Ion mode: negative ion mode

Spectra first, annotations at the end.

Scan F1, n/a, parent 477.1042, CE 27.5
59.013	17
153.019	14
243.030	38	C13H7O5-
257.046	13	C14H9O5-
271.025	37
285.041	20	C15H9O6- (C7H12O6 lost)
314.043	44	C16H10O7-•
315.049	14
315.087	35
477.103	100	C22H21O12- precursor
Scan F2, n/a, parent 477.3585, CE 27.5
59.012	11
373.347	5	C26H45O- (C3H4O4 lost)
389.347	2
397.348	2	C28H45O- (CH4O4 lost)
415.358	36	C28H47O2- (CH2O3 lost)
416.362	7
417.337	38	C27H45O3- (C2H4O2 lost)
418.342	8
459.349	3	C29H47O4- (H2O lost)
477.358	100	C29H49O5- precursor
Scan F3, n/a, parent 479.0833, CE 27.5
139.003	7
151.003	9
243.030	8	C13H7O5-
271.025	34
272.030	8
287.020	11
299.020	33
316.022	61	C15H8O8-•
317.029	39	C15H9O8- (C6H10O5 lost)
479.083	100	C21H19O13- precursor
Scan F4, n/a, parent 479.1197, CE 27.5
125.023	35	C6H5O3-
137.023	15
165.018	22	C8H5O4-
166.026	34	C8H6O4-•
167.034	52	C8H7O4-
194.021	16	C9H6O5-•
331.082	39	C17H15O7- (C5H8O5 lost)
359.077	100	C18H15O8- (C4H8O4 lost)
389.088	40	C19H17O9- (C3H6O3 lost)
479.120	44	C22H23O12- precursor
Scan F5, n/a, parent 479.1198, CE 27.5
57.033	13
125.023	100	C6H5O3-
151.003	25
152.011	12	C7H4O4-•
178.998	17
284.033	27	C15H8O6-•
289.072	61	C15H13O6- (C7H10O6 lost)
299.056	49	C16H11O6- (C6H12O6 lost)
317.067	32	C16H13O7- (C6H10O5 lost)
479.119	93	C22H23O12- precursor
Scan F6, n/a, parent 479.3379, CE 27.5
341.285	8	C24H37O- (C4H10O5 lost)
343.300	55	C24H39O- (C4H8O5 lost)
344.303	8
345.316	22	C24H41O- (C4H6O5 lost)
373.347	12	C26H45O- (C2H2O5 lost)
377.306	5	C24H41O3- (C4H6O3 lost)
389.306	5	C25H41O3- (C3H6O3 lost)
417.337	40	C27H45O3- (CH2O3 lost)
418.341	8
479.338	100	C28H47O6- precursor
Scan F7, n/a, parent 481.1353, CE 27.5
124.016	28	C6H4O3-•
139.039	30	C7H7O3-
151.039	27	C8H7O3-
167.034	58	C8H7O4-
206.022	37	C10H6O5-•
211.061	34	C10H11O5-
221.045	28	C11H9O5-
361.093	98	C18H17O8- (C4H8O4 lost)
391.104	26	C19H19O9- (C3H6O3 lost)
481.134	100	C22H25O12- precursor
Scan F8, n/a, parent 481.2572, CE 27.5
78.958	46
96.968	4
152.995	68	C3H6O5P-
171.006	21	C3H8O6P-
227.032	4
245.043	100	C6H14O8P-
246.046	4
253.217	57	C16H29O2-
254.220	6
481.257	34	C22H42O9P- precursor
Scan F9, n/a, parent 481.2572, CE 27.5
78.958	52
96.968	4
152.995	88	C3H6O5P-
171.006	16	C3H8O6P-
227.032	12	C6H12O7P-
245.043	77	C6H14O8P-
246.047	2
253.217	60	C16H29O2-
254.221	6
481.257	100	C22H42O9P- precursor
Scan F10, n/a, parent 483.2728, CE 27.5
78.958	7
152.995	14	C3H6O5P-
227.033	4
255.233	100	C16H31O2-
256.236	10
483.273	29	C22H44O9P- precursor
Scan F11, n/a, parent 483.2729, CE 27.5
78.958	16
152.995	29	C3H6O5P-
227.032	6	C6H12O7P-
255.233	100	C16H31O2-
256.236	9
483.273	51	C22H44O9P- precursor
Scan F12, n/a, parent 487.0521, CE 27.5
87.007	21
145.029	21	C9H5O2-
195.081	18	C14H11O-
222.068	18	C15H10O2-•
223.076	51	C15H11O2-
239.071	22	C15H11O3-
267.066	35	C16H11O4-
337.072	18	C19H13O6- (C3H2O7 lost)
383.041	28	C19H11O9- (C3H4O4 lost)
443.062	100	C21H15O11- (CO2 lost)
Scan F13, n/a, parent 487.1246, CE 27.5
119.049	14	C8H7O-
134.036	19	C8H6O2-•
145.029	13	C9H5O2-
163.039	15	C9H7O3-
193.050	14	C10H9O4-
224.047	14	C14H8O3-•
268.038	39	C15H8O5-•
283.061	100	C16H11O5-
284.064	10
293.067	8	C14H13O7- (C10H10O4 lost)
Scan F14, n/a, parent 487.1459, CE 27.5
134.036	85	C8H6O2-•
149.060	18	C9H9O2-
160.016	20
175.039	27	C10H7O3-
193.050	100	C10H9O4-
221.081	11	C12H13O4-
235.061	17	C12H11O5-
265.072	35	C13H13O6-
325.093	21	C15H17O8- (C6H10O5 lost)
367.104	18	C17H19O9- (C4H8O4 lost)
Scan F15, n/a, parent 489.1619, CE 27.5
59.013	18
71.013	13
132.021	12
134.036	43	C8H6O2-•
160.016	69
175.039	100	C10H7O3-
176.045	9
193.050	71	C10H9O4-
235.061	29	C12H11O5-
489.161	74	C21H29O13- precursor
Scan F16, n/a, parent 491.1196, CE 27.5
87.008	63
121.028	43	C7H5O2-
130.998	24	C4H3O5-
147.044	20	C9H7O2-
207.029	93	C10H7O5-
222.053	94	C11H10O5-•
223.060	19
237.077	73	C12H13O5-
287.093	18	C16H15O5-
491.120	100	C23H23O12- precursor
Scan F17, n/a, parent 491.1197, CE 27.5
59.013	32
108.021	34
109.029	12	C6H5O2-
134.036	13	C8H6O2-•
152.011	55	C7H4O4-•
153.019	20	C7H5O4-
160.016	15
175.039	14	C10H7O3-
313.035	28	C16H9O7- (C7H14O5 lost)
491.119	100	C23H23O12- precursor
Scan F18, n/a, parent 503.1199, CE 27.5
135.008	8
240.042	7
255.030	25
256.037	7
283.025	15
284.033	97	C15H8O6-•
285.036	11
299.056	100	C16H11O6-
300.059	11
503.120	50	C24H23O12- precursor
Scan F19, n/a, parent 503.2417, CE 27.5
78.958	47
152.995	59	C3H6O5P-
171.006	16	C3H8O6P-
231.211	32	C17H27-
245.043	100	C6H14O8P-
246.046	4
275.202	42	C18H27O2-
276.204	4
441.338	4
503.242	20	C24H40O9P- precursor
Scan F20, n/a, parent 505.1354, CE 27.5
270.017	11
285.040	17	C15H9O6-
298.012	5
313.035	78	C16H9O7- (C8H16O5 lost)
314.039	9
327.052	6	C17H11O7- (C7H14O5 lost)
328.059	28	C17H12O7-•
343.082	100	C18H15O7- (C6H10O5 lost)
344.086	11
505.136	29	C24H25O12- precursor

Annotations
F1 (477.1042): [M-H]- of C22H22O12. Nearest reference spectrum Isorhamnetin-3-O-glucoside, COc1cc(-c2oc3cc(O)cc(O)c3c(=O)c2OC2OC(CO)C(O)C(O)C2O)ccc1O; the fit is partial, so an isomer is as likely.
F2 (477.3585): The ion is C29H49O5-.
F3 (479.0833): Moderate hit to Myricetin-3-O-galactoside, OC1C(CO)OC(Oc2c(-c3cc(O)c(O)c(O)c3)oc3cc(O)cc(O)c3c2=O)C(O)C1O; C21H20O13 as [M-H]-. The formula is firmer than the structure.
F4 (479.1197): Ion C22H23O12-, likely [M-H]- of C22H24O12; structure open.
F5 (479.1198): Ion C22H23O12-, likely [M-H]- of C22H24O12; structure open. Likely class: Flavonoids.
F6 (479.3379): Ion C28H47O6-, likely [M-H]- of C28H48O6; structure open. Estimated probability 0.94.
F7 (481.1353): Ion C22H25O12-, likely [M-H]- of C22H26O12; structure open.
Candidates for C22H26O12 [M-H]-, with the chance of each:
COc1cc(O)c(C2Oc3cc(O)c(C4OC(CO)C(O)C(O)C4O)c(O)c3CC2O)cc1O 16%
other 84%
F8 (481.2572): Fragments are those of a lysophosphatidylglycerol. Mass fits LPG 16:1, C22H43O9P, as [M-H]-.
F9 (481.2572): Level 3: LPG 16:1 | C22H43O9P | [M-H]-.
F10 (483.2728): [M-H]- of LPG 16:0, C22H45O9P (rule-based lipid annotation).
F11 (483.2729): lysophosphatidylglycerol; LPG 16:0; C22H45O9P; [M-H]-.
F12 (487.0521): Ion C22H15O13-, likely [M-H]- of C22H16O13; structure open.
F13 (487.1246): Ion C24H23O11-, likely [M-H]- of C24H24O11; structure open. Likely class: Isoflavonoids.
Candidates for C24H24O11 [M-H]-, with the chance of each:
COc1ccc(-c2coc3cc(OC4OC(CO)C(O)C(O)C4OC(C)=O)cc(O)c3c2=O)cc1 (in silico) 11%
COc1ccc(-c2coc3cc(OC4OC(COC(C)=O)C(O)C(O)C4O)cc(O)c3c2=O)cc1 (in silico) 4%
other 85%
F14 (487.1459): Ion C21H27O13-, likely [M-H]- of C21H28O13; structure open.
F15 (489.1619): Ion C21H29O13-, likely [M-H]- of C21H30O13; structure open. Estimated probability 1.00.
Candidates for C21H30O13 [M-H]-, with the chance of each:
COc1cc(C=CC(=O)OCC2OC(OCC(O)C(O)C(O)CO)C(O)C(O)C2O)ccc1O (in silico) 11%
other 89%
F16 (491.1196): The ion is C23H23O12-.
F17 (491.1197): Ion C23H23O12-, likely [M-H]- of C23H24O12; structure open.
F18 (503.1199): Ion C24H23O12-, likely [M-H]- of C24H24O12; structure open. Estimated probability 0.98.
F19 (503.2417): Lipid: LPG 18:4 (C24H41O9P, [M-H]-). The chain is known only by its carbons and double bonds.
F20 (505.1354): Ion C24H25O12-, likely [M-H]- of C24H26O12; structure open.
